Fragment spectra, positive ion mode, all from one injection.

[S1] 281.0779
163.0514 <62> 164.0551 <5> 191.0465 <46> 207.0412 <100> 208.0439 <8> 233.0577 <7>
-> C12H13N2O6+ fits the precursor and fragments; [M+H]+ of C12H12N2O6. Structure not assigned. It comes off at 0.4 min.
Annotated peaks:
  233.0577 C11H9N2O4+ (CH4O2 lost)
  207.0412 C9H7N2O4+ (C3H6O2 lost)
  191.0465 C9H7N2O3+ (C3H6O3 lost)
  163.0514 C8H7N2O2+

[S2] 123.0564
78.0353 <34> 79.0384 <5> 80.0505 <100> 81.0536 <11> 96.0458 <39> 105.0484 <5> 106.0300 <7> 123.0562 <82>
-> [M+H]+ of C6H6N2O: Nicotinamide, NC(=O)c1cccnc1. Class: Pyridines and derivatives. It comes off at 0.8 min.
Chance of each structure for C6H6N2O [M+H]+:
  Nicotinamide, NC(=O)c1cccnc1 (0.91)
  something else (0.09)
Annotated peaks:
  123.0562 precursor
  106.0300 C6H4NO+ (NH3 lost)
  96.0458 C5H6NO+ (HCN lost)
  80.0505 C5H6N+ (HNCO lost)
  78.0353 C5H4N+ (CH3NO lost)

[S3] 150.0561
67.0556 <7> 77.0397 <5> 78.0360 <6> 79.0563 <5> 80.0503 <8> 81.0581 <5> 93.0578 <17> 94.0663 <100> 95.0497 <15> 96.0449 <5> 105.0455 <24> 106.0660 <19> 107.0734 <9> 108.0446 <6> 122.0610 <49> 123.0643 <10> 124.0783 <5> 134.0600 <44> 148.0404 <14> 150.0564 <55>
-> Ion formula C8H8NO2+; adduct and structure open. May be an in-source fragment. It comes off at 0.4 min.
Annotated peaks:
  150.0564 precursor
  122.0610 C7H8NO+ (CO lost)
  108.0446 C6H6NO+ (C2H2O lost)
  106.0660 C7H8N+ (CO2 lost)
  96.0449 C5H6NO+ (C3H2O lost)
  95.0497 C6H7O+ (C2HNO lost)
  94.0663 C6H8N+ (C2O2 lost)
  93.0578 C6H7N+•
  80.0503 C5H6N+ (C3H2O2 lost)
  77.0397 C6H5+ (C2H3NO2 lost)
  67.0556 C5H7+ (C3HNO2 lost)

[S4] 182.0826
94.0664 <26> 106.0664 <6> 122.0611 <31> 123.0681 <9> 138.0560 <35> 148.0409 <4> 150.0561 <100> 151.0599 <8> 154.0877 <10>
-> Ion C9H12NO3+, likely [M+H]+ of C9H11NO3; structure open. It comes off at 0.4 min.
Chance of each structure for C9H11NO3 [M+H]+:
  3-hydroxy-5-(methoxymethyl)-2-methylpyridine-4-carbaldehyde, COCc1cnc(C)c(O)c1C=O (0.12)
  1-methoxy-6-methyl-1,3-dihydrofuro[3,4-c]pyridin-7-ol, COC1OCc2cnc(C)c(O)c21 (0.07)
  something else (0.81)
Annotated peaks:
  154.0877 C8H12NO2+ (CO lost)
  150.0561 C8H8NO2+ (CH4O lost)
  148.0409 C8H6NO2+ (CH6O lost)
  138.0560 C7H8NO2+ (C2H4O lost)
  122.0611 C7H8NO+ (C2H4O2 lost)
  106.0664 C7H8N+ (C2H4O3 lost)
  94.0664 C6H8N+ (C3H4O3 lost)

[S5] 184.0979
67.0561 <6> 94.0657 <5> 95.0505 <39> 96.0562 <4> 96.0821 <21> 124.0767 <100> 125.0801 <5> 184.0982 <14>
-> Ion formula C9H14NO3+; adduct and structure open. May be an in-source fragment. It comes off at 0.6 min.
Annotated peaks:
  184.0982 precursor
  124.0767 C7H10NO+ (C2H4O2 lost)
  96.0821 C6H10N+ (C3H4O3 lost)
  95.0505 C6H7O+ (C3H7NO2 lost)
  94.0657 C6H8N+ (C3H6O3 lost)

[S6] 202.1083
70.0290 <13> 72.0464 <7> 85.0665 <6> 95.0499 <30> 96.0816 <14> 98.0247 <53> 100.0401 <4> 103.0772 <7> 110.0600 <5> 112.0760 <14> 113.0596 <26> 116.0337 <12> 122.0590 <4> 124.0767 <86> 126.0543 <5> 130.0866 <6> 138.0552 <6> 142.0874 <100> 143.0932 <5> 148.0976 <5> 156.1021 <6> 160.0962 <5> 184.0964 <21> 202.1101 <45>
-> Ion formula C9H16NO4+; adduct and structure open. It comes off at 0.5 min.
Annotated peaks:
  202.1101 precursor
  148.0976 C6H14NO3+ (C3H2O lost)
  142.0874 C7H12NO2+ (C2H4O2 lost)
  130.0866 C6H12NO2+ (C3H4O2 lost)
  124.0767 C7H10NO+ (C2H6O3 lost)
  112.0760 C6H10NO+ (C3H6O3 lost)
  103.0772 C5H11O2+ (C4H5NO2 lost)
  100.0401 C4H6NO2+
  98.0247 C4H4NO2+
  96.0816 C6H10N+
  95.0499 C6H7O+
  85.0665 C5H9O+
  70.0290 C3H4NO+

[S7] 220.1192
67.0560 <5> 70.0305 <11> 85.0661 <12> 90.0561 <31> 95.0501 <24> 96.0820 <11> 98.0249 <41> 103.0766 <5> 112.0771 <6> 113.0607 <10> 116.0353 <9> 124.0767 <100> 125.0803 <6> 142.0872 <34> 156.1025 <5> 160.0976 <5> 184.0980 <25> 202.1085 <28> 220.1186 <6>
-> Formula C9H17NO5, ion [M+H]+. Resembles pantothenic acid (CC(C)(CO)C(O)C(O)=NCCC(=O)O) but not peak for peak; possibly an isomer. It comes off at 0.5 min.
Annotated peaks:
  220.1186 precursor
  202.1085 C9H16NO4+ (H2O lost)
  184.0980 C9H14NO3+ (2 H2O lost)
  160.0976 C7H14NO3+ (C2H4O2 lost)
  156.1025 C8H14NO2+ (CH2O2 + H2O lost)
  142.0872 C7H12NO2+ (C2H6O3 lost)
  124.0767 C7H10NO+ (C2H8O4 lost)
  116.0353 C4H6NO3+
  113.0607 C6H9O2+
  112.0771 C6H10NO+
  103.0766 C5H11O2+
  98.0249 C4H4NO2+
  96.0820 C6H10N+
  95.0501 C6H7O+
  90.0561 C3H8NO2+
  85.0661 C5H9O+

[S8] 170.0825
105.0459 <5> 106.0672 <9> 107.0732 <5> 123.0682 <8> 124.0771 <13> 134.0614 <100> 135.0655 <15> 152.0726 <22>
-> Level 2: pyridoxine | C8H11NO3 | [M+H]+ | Cc1ncc(CO)c(CO)c1O No standard was run, so an isomer is possible. It comes off at 0.8 min.
Annotated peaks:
  152.0726 C8H10NO2+ (H2O lost)
  134.0614 C8H8NO+ (2 H2O lost)
  124.0771 C7H10NO+ (CH2O2 lost)

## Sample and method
Source given for the study: food metagenome
Mass spectrometer: maXis
Preparation in this study: Standard ethanol extraction of food; C18 reversed-phase UHPLC, Bruker maXis Impact, positive polarity LC-MS/MS.
Material: food
Method: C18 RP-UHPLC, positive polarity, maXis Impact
Extract: ethanol
Title: GFOP - Food - Plate9 complex
